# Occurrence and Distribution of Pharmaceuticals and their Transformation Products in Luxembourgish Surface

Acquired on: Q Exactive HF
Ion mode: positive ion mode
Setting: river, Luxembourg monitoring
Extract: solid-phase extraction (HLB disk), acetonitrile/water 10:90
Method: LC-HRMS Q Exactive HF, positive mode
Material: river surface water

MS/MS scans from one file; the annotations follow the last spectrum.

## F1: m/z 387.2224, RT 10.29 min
[57.0338, 36%] "C3H5O+"
[59.0494, 9%] "C3H7O+"
[89.0599, 30%] "C4H9O2+"
[99.0443, 9%] "C5H7O2+"
[101.0599, 100%] "C5H9O2+"
[107.0705, 6%] "C4H11O3+"
[119.0705, 11%] "C5H11O3+"
[133.0862, 4%] "C6H13O3+"
[145.0861, 15%] "C7H13O3+"
[163.0967, 16%] "C7H15O4+"
## F2: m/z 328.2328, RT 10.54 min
[72.0809, 4%]
[87.0442, 5%] "C4H7O2+"
[89.0599, 100%] "C4H9O2+"
[90.0632, 7%]
[133.0861, 70%] "C6H13O3+"
[151.0965, 4%] "C6H15O4+"
[177.1124, 14%] "C8H17O4+"
[283.1753, 15%] "C12H27O7+ (C2H7N lost)"
[310.0243, 4%]
## F3: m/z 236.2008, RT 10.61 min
[58.0654, 5%] "C3H8N+"
[91.0544, 33%] "C7H7+"
[102.0915, 1%] "C5H12NO+"
[144.1386, 20%] "C8H18NO+ (C7H8 lost)"
[190.0866, 2%]
[190.1226, 1%]
[218.0822, 3%]
[218.1177, 3%]
[218.1544, 2%]
[236.2010, 100%] "precursor"
## F4: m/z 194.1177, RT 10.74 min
[58.0654, 5%] "C3H8N+"
[105.0700, 4%] "C8H9+ (C3H7NO2 lost)"
[133.0650, 8%] "C9H9O+ (C2H7NO lost)"
[135.0443, 10%] "C8H7O2+ (C3H9N lost)"
[163.0756, 100%] "C10H11O2+ (CH5N lost)"
[176.0709, 6%]
[177.0551, 6%]
[177.1390, 4%]
[194.1180, 36%] "precursor"
## F5: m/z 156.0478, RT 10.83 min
[58.0654, 9%] "C3H8N+ (C4H2OS lost)"
[69.0701, 8%] "C5H9+ (C2HNOS lost)"
[94.0653, 95%] "C6H8N+ (CH2OS lost)"
[95.0857, 9%]
[97.0651, 8%] "C6H9O+ (CHNS lost)"
[111.0806, 6%]
[138.0375, 100%] "C7H8NS+ (H2O lost)"
[138.0916, 10%]
[139.0452, 18%] "C7H9NS+•"
[156.0480, 89%] "precursor"
## F6: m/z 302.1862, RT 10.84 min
[100.0759, 76%] "C5H10NO+"
[129.1024, 9%] "C6H13N2O+"
[155.1182, 18%] "C8H15N2O+"
[168.0811, 26%] "C12H10N+"
[169.1338, 8%] "C9H17N2O+"
[186.0917, 100%] "C12H12NO+"
[302.1882, 5%] "precursor"
## F7: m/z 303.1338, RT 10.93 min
[187.0952, 4%]
[195.0920, 34%] "C13H11N2+"
[285.1235, 100%] "C16H17N2O3+ (H2O lost)"
[303.1339, 39%] "precursor"
## F8: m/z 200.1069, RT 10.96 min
[105.0701, 100%] "C8H9+ (C5H5NO lost)"
[200.1073, 94%] "precursor"
## F9: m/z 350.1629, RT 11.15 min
[128.1435, 17%] "C8H18N+"
[172.1333, 22%] "C9H18NO2+"
[179.0373, 6%] "C9H8ClN2+"
[247.0997, 100%] "C14H16ClN2+"
[292.1575, 8%] "C16H23ClN3+ (C2H2O2 lost)"
[350.1630, 72%] "precursor"
## F10: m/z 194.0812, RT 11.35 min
[148.0760, 2%] "C9H10NO+ (CH2O2 lost)"
[151.0755, 15%] "C9H11O2+ (HNCO lost)"
[152.0707, 1%] "C8H10NO2+ (C2H2O lost)"
[162.0553, 2%] "C9H8NO2+ (CH4O lost)"
[166.1227, 2%]
[176.0710, 8%] "C10H10NO2+ (H2O lost)"
[176.1070, 1%]
[176.1437, 2%]
[180.0659, 3%] "C9H10NO3+ (CH2 lost)"
[194.0815, 100%] "precursor"
## F11: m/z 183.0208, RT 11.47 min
[95.0857, 6%]
[113.0154, 17%] "C6H6Cl+ (C3H2O2 lost)"
[123.0807, 16%]
[127.0311, 18%] "C7H8Cl+ (C2O2 lost)"
[137.0155, 100%] "C8H6Cl+ (CH2O2 lost)"
[137.0963, 7%]
[141.0104, 84%] "C7H6ClO+ (C2H2O lost)"
[155.0261, 30%] "C8H8ClO+ (CO lost)"
[165.0105, 30%] "C9H6ClO+ (H2O lost)"
[183.0210, 23%] "precursor"
## F12: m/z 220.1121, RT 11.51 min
[91.0544, 100%] "C7H7+"
[220.1123, 40%] "precursor"
## F13: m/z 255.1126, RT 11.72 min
[87.0442, 11%] "C4H7O2+"
[169.0762, 42%] "C11H9N2+ (C4H6O2 lost)"
[255.1129, 100%] "precursor"
## F14: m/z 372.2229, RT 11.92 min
[73.0286, 67%] "C3H5O2+"
[89.0599, 100%] "C4H9O2+"
[91.0575, 7%]
[133.0862, 62%] "C6H13O3+"
[177.1125, 11%] "C8H17O4+"
[327.2022, 6%] "C14H31O8+ (CH3NO lost)"
[372.2187, 15%]
## F15: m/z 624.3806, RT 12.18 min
[57.0338, 13%] "C3H5O+"
[87.0442, 13%] "C4H7O2+"
[89.0599, 100%] "C4H9O2+"
[99.0442, 10%] "C5H7O2+"
[101.0599, 41%] "C5H9O2+"
[133.0861, 91%] "C6H13O3+"
[145.0861, 39%] "C7H13O3+"
[163.0968, 6%] "C7H15O4+"
[177.1125, 5%] "C8H17O4+"
[207.1230, 7%] "C9H19O5+"
## F16: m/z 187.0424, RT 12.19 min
[124.0520, 11%] "C7H8O2+•"
[144.9977, 3%]
[145.1014, 2%]
[159.0806, 2%]
[159.1171, 2%]
[169.0319, 1%] "C8H9O2S+ (H2O lost)"
[170.0398, 29%] "C8H10O2S+•"
[172.0190, 18%] "C7H8O3S+•"
[172.9927, 3%]
[187.0426, 100%] "precursor"
## F17: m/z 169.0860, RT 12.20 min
[81.0701, 31%] "C6H9+ (C3H4O3 lost)"
[104.9636, 24%]
[109.0650, 100%] "C7H9O+ (C2H4O2 lost)"
[111.0443, 15%] "C6H7O2+ (C3H6O lost)"
[118.9793, 15%]
[123.0807, 53%] "C8H11O+ (CH2O2 lost)"
[127.0755, 11%] "C7H11O2+ (C2H2O lost)"
[136.9898, 17%]
[151.0756, 14%] "C9H11O2+ (H2O lost)"
[169.0860, 57%] "precursor"
## F18: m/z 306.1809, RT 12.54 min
[138.0916, 13%] "C8H12NO+"
[149.0712, 7%] "C8H9N2O+"
[167.0817, 27%] "C8H11N2O2+"
[169.0974, 7%] "C8H13N2O2+"
[181.0974, 8%] "C9H13N2O2+"
[260.1157, 4%]
[261.1598, 5%] "C15H21N2O2+ (CH3NO lost)"
[271.1441, 4%] "C16H19N2O2+ (H2O + NH3 lost)"
[289.1548, 60%] "C16H21N2O3+ (NH3 lost)"
[306.1815, 100%] "precursor"
## F19: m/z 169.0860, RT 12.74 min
[81.0700, 30%] "C6H9+ (C3H4O3 lost)"
[95.0857, 13%] "C7H11+ (C2H2O3 lost)"
[104.9635, 19%]
[109.0650, 100%] "C7H9O+ (C2H4O2 lost)"
[111.0442, 14%] "C6H7O2+ (C3H6O lost)"
[123.0806, 87%] "C8H11O+ (CH2O2 lost)"
[127.0756, 10%] "C7H11O2+ (C2H2O lost)"
[136.9898, 15%]
[151.0756, 19%] "C9H11O2+ (H2O lost)"
[169.0861, 57%] "precursor"
## F20: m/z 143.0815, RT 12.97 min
[55.0546, 1%] "C4H7+ (C2H4N2O2 lost)"
[61.0399, 6%]
[70.0290, 2%] "C3H4NO+ (C3H7NO lost)"
[83.0857, 4%]
[97.0398, 1%] "C4H5N2O+ (C2H6O lost)"
[98.1047, 2%]
[115.0504, 18%] "C4H7N2O2+ (C2H4 lost)"
[115.0544, 3%]
[128.0622, 5%]
[143.0816, 100%] "precursor"

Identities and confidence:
F1 (387.2224): C16H35O10+; most likely C16H34O10 as [M+H]+. No structure assigned.
Chance of each structure for C16H34O10 [M+H]+: OCCOCCOCC(O)COCCOCC(O)COCCOCCO (in silico), p=0.11; OCCOCC(COCCOCC(COCCO)OCCO)OCCO, p=0.05; none of these, p=0.84
F2 (328.2328): C14H34NO7+; most likely C14H30O7 as [M+NH4]+. No structure assigned. Likely class: Organooxygen compounds.
Chance of each structure for C14H30O7 [M+NH4]+: CCOCCOCCOCCOCCOCCOCCO, p=0.43; CCC(O)COCCOCCOCCOCCOCCO, p=0.03; none of these, p=0.54
F3 (236.2008): Composition C15H26NO+; not identified further.
Chance of each structure for C15H26NO [M]+: C[N+](C)(CCCCCCO)Cc1ccccc1 (in silico), p=0.13; none of these, p=0.87
F4 (194.1177): C11H15NO2, [M+H]+: 3,4-Methylenedioxy-N-methylamphetamine (MDMA) or an isomer (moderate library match). N(C)C(C)Cc1ccc2c(c1)OCO2 The spectrum does not separate it from CCC(=O)NCCc1ccc(O)cc1.
F5 (156.0478): C7H10NOS+; most likely C7H9NOS as [M+H]+. No structure assigned.
Chance of each structure for C7H9NOS [M+H]+: N-(2-methylsulfanylphenyl)hydroxylamine, CSc1ccccc1NO, p=0.34; 2-methylsulfinylaniline, CS(=O)c1ccccc1N, p=0.04; none of these, p=0.62
F6 (302.1862): C17H24N3O2+; most likely C17H23N3O2 as [M+H]+. No structure assigned.
F7 (303.1338): Composition C16H19N2O4+; not identified further.
Chance of each structure for C16H18N2O4 [M+H]+: Aspergillspin B, OCC(O)C(O)CC(O)c1nccc2c1[nH]c1ccccc12, p=0.39; none of these, p=0.61
F8 (200.1069): Composition C13H14NO+; not identified further.
F9 (350.1629): C18H25ClN3O2+; most likely C18H24ClN3O2 as [M+H]+. No structure assigned.
Chance of each structure for C18H24ClN3O2 [M+H]+: CCN(CCCC(C)Nc1ccnc2cc(Cl)ccc12)CC(=O)O (in silico), p=0.19; none of these, p=0.81
F10 (194.0812): Composition C10H12NO3+; not identified further.
F11 (183.0208): C9H8ClO2+; most likely C9H7ClO2 as [M+H]+. No structure assigned.
F12 (220.1121): Composition C16H14N+; not identified further.
F13 (255.1126): Tentative composition C15H15N2O2+.
F14 (372.2229): C15H34NO9+; most likely C15H30O9 as [M+NH4]+. No structure assigned. Likely class: Carboxylic acids and derivatives.
Chance of each structure for C15H30O9 [M+NH4]+: O=COCCOCCOCCOCCOCCOCCOCCO (in silico), p=0.22; O=C(O)CCOCCOCCOCCOCCOCCOCCO, p=0.05; none of these, p=0.73
F15 (624.3806): C26H58NO15+; most likely C26H54O15 as [M+NH4]+. No structure assigned.
F16 (187.0424): C8H11O3S+; most likely C8H10O3S as [M+H]+. No structure assigned. Likely class: Phenols.
Chance of each structure for C8H10O3S [M+H]+: COc1cc([S+](C)[O-])ccc1O (in silico), p=0.16; none of these, p=0.84
F17 (169.0860): Composition C9H13O3+; not identified further.
Chance of each structure for C9H12O3 [M+H]+: 3-methyl-2-(3-oxobutyl)-2H-furan-5-one, CC(=O)CCC1OC(=O)C=C1C, p=0.18; Epoxyoxophorone, CC1(C)CC(=O)C2OC2(C)C1=O, p=0.04; 2-(3-oxobutyl)cyclopentane-1,3-dione, CC(=O)CCC1C(=O)CCC1=O, p=0.03; CC(=O)CCC1=C(C)COC1=O (in silico), p=0.03; none of these, p=0.72
F18 (306.1809): Tentative composition C16H24N3O3+.
F19 (169.0860): Composition C9H13O3+; not identified further.
F20 (143.0815): C6H11N2O2+; most likely C6H10N2O2 as [M+H]+. No structure assigned.
